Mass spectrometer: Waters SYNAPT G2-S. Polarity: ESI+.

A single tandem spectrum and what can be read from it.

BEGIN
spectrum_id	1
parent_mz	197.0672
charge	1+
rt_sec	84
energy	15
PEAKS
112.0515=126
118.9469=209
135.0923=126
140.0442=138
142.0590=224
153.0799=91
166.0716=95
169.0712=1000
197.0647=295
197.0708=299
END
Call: Ion formula C7H9N4O3+; adduct and structure open.
Peak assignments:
- 169.0712: C6H9N4O2+ (loss of CO)
- 140.0442: C5H6N3O2+ (loss of C2H3NO)
- 112.0515: C4H6N3O+ (loss of C3H3NO2)
Chance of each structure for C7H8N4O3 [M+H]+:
- 1,3-dimethyluric acid, Cn1c(=O)c2[nH]c(=O)[nH]c2n(C)c1=O 0.43
- 1,9-dimethyluric acid, Cn1c(=O)[nH]c2c([nH]c(=O)n2C)c1=O 0.20
- 1,7-dimethyluric acid, Cn1c(=O)[nH]c2[nH]c(=O)n(C)c2c1=O 0.07
- not listed 0.30
